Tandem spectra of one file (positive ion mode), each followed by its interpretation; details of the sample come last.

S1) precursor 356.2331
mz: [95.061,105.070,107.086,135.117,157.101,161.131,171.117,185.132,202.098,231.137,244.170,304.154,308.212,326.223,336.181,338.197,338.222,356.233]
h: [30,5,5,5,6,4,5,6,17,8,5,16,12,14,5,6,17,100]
ann: ["C5H7N2+","C8H9+","C8H11+",null,"C12H13+","C12H17+","C13H15+","C14H17+","C11H12N3O+","C15H19O2+","C16H22NO+",null,"C20H26N3+ (loss of CH4O2)","C20H28N3O+ (loss of CH2O)",null,"C21H26N2O2+•","C21H28N3O+ (loss of H2O)","C21H30N3O2+ precursor"]
Which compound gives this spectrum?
Formula only (level 4): ion C21H30N3O2+; adduct uncertain. It comes off at 381 s.

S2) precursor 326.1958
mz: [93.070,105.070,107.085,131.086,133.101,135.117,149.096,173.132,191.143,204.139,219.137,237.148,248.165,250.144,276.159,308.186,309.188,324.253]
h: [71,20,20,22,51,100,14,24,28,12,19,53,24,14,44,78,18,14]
ann: ["C7H9+","C8H9+","C8H11+","C10H11+","C10H13+",null,"C10H13O+","C13H17+","C13H19O+","C13H18NO+","C14H19O2+","C14H21O3+ (loss of C3H7NO2)","C15H22NO2+ (loss of C2H6O3)","C14H20NO3+ (loss of C3H8O2)","C16H22NO3+ (loss of CH6O2)","C17H26NO4+ (loss of H2O)",null,null]
Best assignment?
Ion formula C17H28NO5+; adduct and structure open. It comes off at 384 s.

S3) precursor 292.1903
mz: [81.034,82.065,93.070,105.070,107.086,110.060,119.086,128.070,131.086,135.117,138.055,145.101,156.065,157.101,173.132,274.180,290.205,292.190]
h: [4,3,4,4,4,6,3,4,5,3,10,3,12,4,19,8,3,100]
ann: ["C5H5O+","C5H8N+","C7H9+","C8H9+","C8H11+","C6H8NO+","C9H11+","C6H10NO2+","C10H11+",null,"C7H8NO2+","C11H13+","C7H10NO3+","C12H13+","C13H17+","C17H24NO2+ (loss of H2O)",null,"C17H26NO3+ precursor"]
Which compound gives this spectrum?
Likely formula C17H25NO3 ([M+H]+, ion C17H26NO3+). It comes off at 385 s.

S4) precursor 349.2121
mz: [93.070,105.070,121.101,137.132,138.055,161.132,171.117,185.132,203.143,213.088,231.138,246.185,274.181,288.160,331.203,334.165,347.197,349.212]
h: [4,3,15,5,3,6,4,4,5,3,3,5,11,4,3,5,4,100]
ann: ["C7H9+","C8H9+",null,"C10H17+","C7H8NO2+","C12H17+","C13H15+","C14H17+","C14H19O+","C9H13N2O4+","C15H19O2+","C16H24NO+","C17H24NO2+ (loss of C2H5NO2)","C17H22NO3+ (loss of C2H7NO)","C19H27N2O3+ (loss of H2O)",null,null,"C19H29N2O4+ precursor"]
Best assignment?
Formula only (level 4): C19H28N2O4, [M+H]+. It comes off at 387 s.

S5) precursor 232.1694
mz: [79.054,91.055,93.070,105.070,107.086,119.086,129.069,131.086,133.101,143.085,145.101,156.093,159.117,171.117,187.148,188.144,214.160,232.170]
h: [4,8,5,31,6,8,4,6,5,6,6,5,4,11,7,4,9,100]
ann: ["C6H7+","C7H7+","C7H9+","C8H9+","C8H11+","C9H11+","C10H9+","C10H11+","C10H13+ (loss of C5H9NO)","C11H11+ (loss of C4H11NO)","C11H13+ (loss of C4H9NO)","C12H12+•","C12H15+ (loss of C3H7NO)","C13H15+ (loss of C2H7NO)","C14H19+ (loss of CH3NO)",null,null,"C15H22NO+ precursor"]
What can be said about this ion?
Ion formula C15H22NO+; adduct and structure open. It comes off at 388 s.

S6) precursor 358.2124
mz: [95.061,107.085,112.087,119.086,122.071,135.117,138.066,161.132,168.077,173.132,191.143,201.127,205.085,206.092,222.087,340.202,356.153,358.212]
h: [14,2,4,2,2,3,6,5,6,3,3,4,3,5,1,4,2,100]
ann: ["C5H7N2+","C8H11+","C5H10N3+","C9H11+","C6H8N3+",null,"C6H8N3O+","C12H17+","C7H10N3O2+","C13H17+","C13H19O+","C14H17O+",null,"C10H12N3O2+","C10H12N3O3+","C20H26N3O2+ (loss of H2O)",null,"C20H28N3O3+ precursor"]
Which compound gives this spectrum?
Likely formula C20H27N3O3 ([M+H]+, ion C20H28N3O3+). It comes off at 390 s.

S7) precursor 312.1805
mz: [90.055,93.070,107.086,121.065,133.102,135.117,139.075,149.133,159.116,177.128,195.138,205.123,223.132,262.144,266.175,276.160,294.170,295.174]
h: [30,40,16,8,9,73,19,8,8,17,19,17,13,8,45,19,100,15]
ann: ["C3H8NO2+","C7H9+","C8H11+","C8H9O+","C10H13+",null,"C8H11O2+","C11H17+","C12H15+","C12H17O+","C12H19O2+","C13H17O2+","C13H19O3+ (loss of C3H7NO2)","C15H20NO3+ (loss of CH6O2)","C15H24NO3+ (loss of CH2O2)","C16H22NO3+ (loss of 2 H2O)","C16H24NO4+ (loss of H2O)",null]
Identity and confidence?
Likely formula C16H25NO5 ([M+H]+, ion C16H26NO5+). It comes off at 393 s.

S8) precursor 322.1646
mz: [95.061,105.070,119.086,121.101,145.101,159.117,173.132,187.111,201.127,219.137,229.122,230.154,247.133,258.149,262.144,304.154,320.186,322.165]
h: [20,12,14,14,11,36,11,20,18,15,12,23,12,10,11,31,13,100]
ann: [null,"C8H9+","C9H11+",null,"C11H13+","C12H15+","C13H17+","C13H15O+","C14H17O+","C14H19O2+","C15H17O2+ (loss of C2H7NO3)","C15H20NO+ (loss of C2H4O4)","C15H19O3+ (loss of C2H5NO2)","C16H20NO2+ (loss of CH2O2 + H2O)","C15H20NO3+ (loss of C2H4O2)","C17H22NO4+ (loss of H2O)",null,"C17H24NO5+ precursor"]
Best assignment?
Ion formula C17H24NO5+; adduct and structure open. It comes off at 399 s.

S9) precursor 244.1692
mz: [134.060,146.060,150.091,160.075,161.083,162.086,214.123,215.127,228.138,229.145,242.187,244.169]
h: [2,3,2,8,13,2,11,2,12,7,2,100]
ann: ["C8H8NO+","C9H8NO+ (loss of C7H14)","C9H12NO+ (loss of C7H10)","C10H10NO+ (loss of C6H12)","C10H11NO+•",null,"C14H16NO+ (loss of C2H6)",null,"C15H18NO+ (loss of CH4)","C15H19NO+•",null,"C16H22NO+ precursor"]
Best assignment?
Likely formula C16H21NO ([M+H]+, ion C16H22NO+). It comes off at 400 s.

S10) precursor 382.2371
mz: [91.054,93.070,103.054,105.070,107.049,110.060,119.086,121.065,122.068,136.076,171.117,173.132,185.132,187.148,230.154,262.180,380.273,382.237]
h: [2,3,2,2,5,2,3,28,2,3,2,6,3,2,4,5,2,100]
ann: ["C7H7+","C7H9+","C8H7+","C8H9+","C7H7O+","C6H8NO+","C9H11+","C8H9O+",null,"C8H10NO+","C13H15+","C13H17+","C14H17+","C14H19+","C15H20NO+","C16H24NO2+",null,"C24H32NO3+ precursor"]
Best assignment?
Ion formula C24H32NO3+; adduct and structure open. It comes off at 401 s.

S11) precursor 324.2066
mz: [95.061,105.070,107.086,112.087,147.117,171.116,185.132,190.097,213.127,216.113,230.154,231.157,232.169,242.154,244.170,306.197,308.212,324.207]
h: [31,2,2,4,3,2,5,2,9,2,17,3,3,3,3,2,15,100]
ann: ["C5H7N2+","C8H9+","C8H11+","C5H10N3+","C11H15+","C13H15+","C14H17+","C10H12N3O+","C15H17O+","C12H14N3O+","C15H20NO+ (loss of C5H6N2)",null,"C15H22NO+ (loss of C5H4N2)","C16H20NO+ (loss of C4H6N2)","C16H22NO+ (loss of C4H4N2)","C20H24N3+ (loss of H2O)",null,null]
Annotation?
Ion formula C20H26N3O+; adduct and structure open. It comes off at 404 s.

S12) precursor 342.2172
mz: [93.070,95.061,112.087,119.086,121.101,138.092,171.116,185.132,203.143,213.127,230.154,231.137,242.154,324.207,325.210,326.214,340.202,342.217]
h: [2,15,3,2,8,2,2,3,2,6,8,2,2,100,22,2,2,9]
ann: [null,"C5H7N2+",null,null,null,null,null,null,null,"C15H17O+","C15H20NO+",null,null,"C20H26N3O+ (loss of H2O)",null,null,null,"C20H28N3O2+ precursor"]
Annotation?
Likely formula C20H27N3O2 ([M+H]+, ion C20H28N3O2+). It comes off at 404 s.

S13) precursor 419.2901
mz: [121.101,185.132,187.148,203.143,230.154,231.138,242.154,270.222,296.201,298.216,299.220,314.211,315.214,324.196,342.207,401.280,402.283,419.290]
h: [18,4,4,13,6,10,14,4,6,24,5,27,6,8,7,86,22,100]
ann: [null,"C14H17+","C14H19+","C14H19O+","C15H20NO+","C15H19O2+","C16H20NO+","C19H28N+",null,"C20H28NO+",null,"C20H28NO2+",null,"C21H26NO2+ (loss of C3H13NO2)","C21H28NO3+ (loss of C3H11NO)","C24H37N2O3+ (loss of H2O)",null,"C24H39N2O4+ precursor"]
What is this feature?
Ion formula C24H39N2O4+; adduct and structure open. It comes off at 406 s.

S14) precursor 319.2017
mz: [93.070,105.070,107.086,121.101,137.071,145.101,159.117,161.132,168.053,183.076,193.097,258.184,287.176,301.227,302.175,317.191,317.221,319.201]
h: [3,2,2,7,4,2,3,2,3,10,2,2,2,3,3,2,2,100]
ann: ["C7H9+","C8H9+","C8H11+",null,"C7H9N2O+","C11H13+","C12H15+","C12H17+","C7H8N2O3+•","C8H11N2O3+","C10H13N2O2+","C17H24NO+ (loss of CH3NO2)","C17H23N2O2+ (loss of CH4O)",null,"C18H24NO3+ (loss of NH3)",null,null,"C18H27N2O3+ precursor"]
What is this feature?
Ion C18H27N2O3+; neutral C18H26N2O3, RDBE 7; structure open. It comes off at 407 s.

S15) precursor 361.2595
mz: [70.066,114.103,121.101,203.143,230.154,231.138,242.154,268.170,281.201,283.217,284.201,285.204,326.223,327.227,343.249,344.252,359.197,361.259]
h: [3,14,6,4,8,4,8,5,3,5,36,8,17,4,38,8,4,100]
ann: ["C4H8N+","C5H12N3+",null,"C14H19O+","C15H20NO+","C15H19O2+","C16H20NO+","C18H22NO+ (loss of C2H11N3O)","C19H25N2+ (loss of CH8N2O2)","C19H27N2+ (loss of CH6N2O2)","C19H26NO+ (loss of CH7N3O)",null,"C20H28N3O+ (loss of H2O + NH3)",null,"C20H31N4O+ (loss of H2O)",null,null,"C20H33N4O2+ precursor"]
What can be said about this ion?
Likely formula C20H32N4O2 ([M+H]+, ion C20H33N4O2+). It comes off at 411 s.
Possible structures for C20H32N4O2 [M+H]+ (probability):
C=C1CCCC2(C)CC3(O)C(=C(C)C(=O)N3CCCCNC(=N)N)CC12 (in silico) (0.07)
CC1=CC2CC3(O)C(=CC(=O)N3CCCCNC(=N)N)C(C)(C)C2CC1 (in silico) (0.03)
something else (0.90)

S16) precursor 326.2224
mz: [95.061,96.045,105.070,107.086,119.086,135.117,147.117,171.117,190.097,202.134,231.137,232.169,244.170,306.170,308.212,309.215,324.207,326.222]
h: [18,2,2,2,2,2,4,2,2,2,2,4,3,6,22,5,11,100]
ann: ["C5H7N2+","C5H6NO+","C8H9+","C8H11+","C9H11+",null,"C11H15+","C13H15+","C10H12N3O+","C12H16N3+","C13H17N3O+•","C15H22NO+ (loss of C5H6N2)","C16H22NO+ (loss of C4H6N2)",null,"C20H26N3+ (loss of H2O)",null,null,"C20H28N3O+ precursor"]
What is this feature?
Ion formula probably C20H28N3O+. It comes off at 411 s.

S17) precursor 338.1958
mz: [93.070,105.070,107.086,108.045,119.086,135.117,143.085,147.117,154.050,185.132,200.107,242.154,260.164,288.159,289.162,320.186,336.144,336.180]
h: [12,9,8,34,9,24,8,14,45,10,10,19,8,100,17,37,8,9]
ann: ["C7H9+","C8H9+","C8H11+","C6H6NO+","C9H11+",null,"C11H11+","C11H15+","C7H8NO3+","C14H17+",null,"C16H20NO+ (loss of C2H8O4)","C16H22NO2+ (loss of C2H6O3)","C17H22NO3+ (loss of CH6O2)",null,"C18H26NO4+ (loss of H2O)",null,null]
What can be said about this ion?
Likely formula C18H27NO5 ([M+H]+, ion C18H28NO5+). It comes off at 415 s.

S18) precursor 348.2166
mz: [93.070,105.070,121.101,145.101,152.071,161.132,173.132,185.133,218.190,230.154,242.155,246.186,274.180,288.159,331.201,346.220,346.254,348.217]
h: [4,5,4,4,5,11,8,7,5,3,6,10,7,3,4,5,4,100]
ann: ["C7H9+","C8H9+",null,"C11H13+","C8H10NO2+","C12H17+","C13H17+","C14H17+","C15H24N+","C15H20NO+",null,"C16H24NO+","C17H24NO2+ (loss of C3H6O2)","C17H22NO3+ (loss of C3H8O)",null,null,null,"C20H30NO4+ precursor"]
Best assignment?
Ion formula C20H30NO4+; adduct and structure open. It comes off at 418 s.

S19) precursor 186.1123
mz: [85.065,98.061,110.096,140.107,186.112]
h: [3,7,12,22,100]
ann: ["C5H9O+","C5H8NO+ (loss of C4H8O2)","C7H12N+ (loss of C2H4O3)","C8H14NO+ (loss of CH2O2)","C9H16NO3+ precursor"]
What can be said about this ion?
Likely formula C9H15NO3 ([M+H]+, ion C9H16NO3+). It comes off at 419 s.
Possible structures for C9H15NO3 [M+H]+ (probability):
5-oxo-5-pyrrolidin-1-ylpentanoic acid, O=C(O)CCCC(=O)N1CCCC1 (0.10)
3-(2-methylpropyl)-5-oxopyrrolidine-2-carboxylic acid, CC(C)CC1CC(=O)NC1C(=O)O (0.05)
something else (0.85)

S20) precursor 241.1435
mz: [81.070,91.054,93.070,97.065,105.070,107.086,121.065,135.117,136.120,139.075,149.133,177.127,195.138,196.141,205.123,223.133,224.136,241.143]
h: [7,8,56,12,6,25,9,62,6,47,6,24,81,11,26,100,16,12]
ann: ["C6H9+","C7H7+","C7H9+",null,"C8H9+","C8H11+","C8H9O+",null,null,"C8H11O2+",null,"C12H17O+ (loss of CH2O2 + H2O)","C12H19O2+ (loss of CH2O2)",null,"C13H17O2+ (loss of 2 H2O)","C13H19O3+ (loss of H2O)",null,"C13H21O4+ precursor"]
Which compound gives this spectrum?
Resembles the [M+H]+ spectrum of Loliolide (CC1(C)CC(O)CC2(C)OC(=O)C=C12, m/z 197.1172); the precursor differs by +C2H4O. Formula C13H20O4, [M+H]+. The formula is firmer than the structure. It comes off at 422 s.

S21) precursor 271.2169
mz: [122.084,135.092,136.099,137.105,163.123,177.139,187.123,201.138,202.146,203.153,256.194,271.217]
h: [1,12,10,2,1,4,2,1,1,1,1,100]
ann: [null,"C8H11N2+","C8H12N2+•",null,"C10H15N2+","C11H17N2+ (loss of C7H10)","C12H15N2+ (loss of C6H12)","C13H17N2+ (loss of C5H10)","C13H18N2+•",null,null,"C18H27N2+ precursor"]
Annotation?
Likely formula C18H26N2 ([M+H]+, ion C18H27N2+). It comes off at 423 s.

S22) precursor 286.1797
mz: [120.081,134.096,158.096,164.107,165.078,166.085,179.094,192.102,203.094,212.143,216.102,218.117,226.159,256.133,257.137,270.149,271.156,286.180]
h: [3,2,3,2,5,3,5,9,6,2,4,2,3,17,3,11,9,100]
ann: ["C8H10N+","C9H12N+","C11H12N+","C10H14NO+","C9H11NO2+•","C9H12NO2+","C10H13NO2+•","C11H14NO2+ (loss of C7H10)","C12H13NO2+•","C15H18N+ (loss of C3H6O2)","C13H14NO2+ (loss of C5H10)","C13H16NO2+ (loss of C5H8)","C16H20N+ (loss of C2H4O2)","C16H18NO2+ (loss of C2H6)",null,"C17H20NO2+ (loss of CH4)","C17H21NO2+•","C18H24NO2+ precursor"]
Annotation?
Ion formula C18H24NO2+; adduct and structure open. It comes off at 428 s.

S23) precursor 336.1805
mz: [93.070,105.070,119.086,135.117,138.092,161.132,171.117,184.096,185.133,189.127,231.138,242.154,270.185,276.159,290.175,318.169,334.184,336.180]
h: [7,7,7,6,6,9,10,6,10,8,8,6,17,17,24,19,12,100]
ann: ["C7H9+","C8H9+","C9H11+",null,null,"C12H17+","C13H15+","C9H14NO3+","C14H17+","C13H17O+","C15H19O2+","C16H20NO+ (loss of C2H6O4)",null,"C16H22NO3+ (loss of C2H4O2)","C17H24NO3+ (loss of CH2O2)","C18H24NO4+ (loss of H2O)",null,"C18H26NO5+ precursor"]
What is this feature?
Likely formula C18H25NO5 ([M+H]+, ion C18H26NO5+). It comes off at 430 s.

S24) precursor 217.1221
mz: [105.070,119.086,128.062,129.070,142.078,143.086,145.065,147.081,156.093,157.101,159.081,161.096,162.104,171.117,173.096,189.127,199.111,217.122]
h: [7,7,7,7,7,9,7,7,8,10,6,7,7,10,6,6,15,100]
ann: ["C8H9+","C9H11+ (loss of C5H6O2)","C10H8+•","C10H9+ (loss of C4H8O2)","C11H10+•","C11H11+ (loss of C3H6O2)","C10H9O+ (loss of C4H8O)","C10H11O+ (loss of C4H6O)","C12H12+•","C12H13+ (loss of C2H4O2)","C11H11O+ (loss of C3H6O)","C11H13O+ (loss of C3H4O)","C11H14O+•","C13H15+ (loss of CH2O2)","C12H13O+ (loss of C2H4O)","C13H17O+ (loss of CO)","C14H15O+ (loss of H2O)","C14H17O2+ precursor"]
What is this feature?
Ion formula C14H17O2+; adduct and structure open. It comes off at 431 s.

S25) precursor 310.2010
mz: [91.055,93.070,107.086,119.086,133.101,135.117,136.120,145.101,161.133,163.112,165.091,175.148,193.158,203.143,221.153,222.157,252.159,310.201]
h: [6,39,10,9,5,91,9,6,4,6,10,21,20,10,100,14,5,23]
ann: ["C7H7+","C7H9+","C8H11+","C9H11+","C10H13+",null,null,"C11H13+","C12H17+","C11H15O+","C10H13O2+","C13H19+","C13H21O+","C14H19O+","C14H21O2+ (loss of C3H7NO2)",null,"C14H22NO3+ (loss of C3H6O)","C17H28NO4+ precursor"]
Which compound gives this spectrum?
Ion formula C17H28NO4+; adduct and structure open. It comes off at 432 s.

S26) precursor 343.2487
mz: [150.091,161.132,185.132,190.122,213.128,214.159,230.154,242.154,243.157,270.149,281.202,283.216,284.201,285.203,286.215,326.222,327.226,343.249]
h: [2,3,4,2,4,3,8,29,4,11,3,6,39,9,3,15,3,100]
ann: ["C9H12NO+","C12H17+","C14H17+","C12H16NO+","C15H17O+","C15H20N+","C15H20NO+","C16H20NO+",null,null,"C19H25N2+ (loss of CH6N2O)","C19H27N2+ (loss of CH4N2O)","C19H26NO+ (loss of CH5N3)",null,null,"C20H28N3O+ (loss of NH3)",null,"C20H31N4O+ precursor"]
What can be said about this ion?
Ion formula C20H31N4O+; adduct and structure open. It comes off at 433 s.

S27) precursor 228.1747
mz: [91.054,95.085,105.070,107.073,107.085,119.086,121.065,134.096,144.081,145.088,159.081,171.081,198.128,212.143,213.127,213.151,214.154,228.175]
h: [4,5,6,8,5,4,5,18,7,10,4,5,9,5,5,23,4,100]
ann: ["C7H7+","C7H11+","C8H9+","C7H9N+•","C8H11+","C9H11+",null,"C9H12N+ (loss of C7H10)","C10H10N+ (loss of C6H12)","C10H11N+•",null,null,"C14H16N+ (loss of C2H6)","C15H18N+ (loss of CH4)",null,"C15H19N+•",null,"C16H22N+ precursor"]
Identity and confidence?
Likely formula C16H21N ([M+H]+, ion C16H22N+). It comes off at 436 s.

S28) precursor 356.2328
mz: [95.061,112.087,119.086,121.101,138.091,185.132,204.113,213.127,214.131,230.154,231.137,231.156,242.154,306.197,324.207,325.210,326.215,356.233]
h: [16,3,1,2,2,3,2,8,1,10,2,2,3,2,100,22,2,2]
ann: ["C5H7N2+",null,null,null,null,null,null,"C15H17O+",null,"C15H20NO+",null,null,null,null,"C20H26N3O+ (loss of CH4O)",null,null,"C21H30N3O2+ precursor"]
Identity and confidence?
Likely formula C21H29N3O2 ([M+H]+, ion C21H30N3O2+). It comes off at 438 s.

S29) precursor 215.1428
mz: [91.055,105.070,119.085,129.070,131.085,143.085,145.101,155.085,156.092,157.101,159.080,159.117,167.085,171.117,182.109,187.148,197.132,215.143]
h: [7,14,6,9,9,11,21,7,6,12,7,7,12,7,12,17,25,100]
ann: ["C7H7+","C8H9+","C9H11+ (loss of C6H8O)","C10H9+ (loss of C5H10O)","C10H11+ (loss of C5H8O)","C11H11+ (loss of C4H8O)","C11H13+ (loss of C4H6O)","C12H11+ (loss of C3H8O)","C12H12+•","C12H13+ (loss of C3H6O)","C11H11O+ (loss of C4H8)","C12H15+ (loss of C3H4O)","C13H11+ (loss of C2H8O)","C13H15+ (loss of C2H4O)","C14H14+•","C14H19+ (loss of CO)","C15H17+ (loss of H2O)","C15H19O+ precursor"]
Identity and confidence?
Ion formula C15H19O+; adduct and structure open. Class: Prenol lipids. It comes off at 438 s.

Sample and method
Organism or sample type: Dysidea (sponge)
Run details: setting: Solomon Islands; material: frozen sponge tissue; extract: dichloromethane-methanol (1:1); method: C18 reversed phase, positive ESI, Bruker ImpactII Qq-TOF
Title: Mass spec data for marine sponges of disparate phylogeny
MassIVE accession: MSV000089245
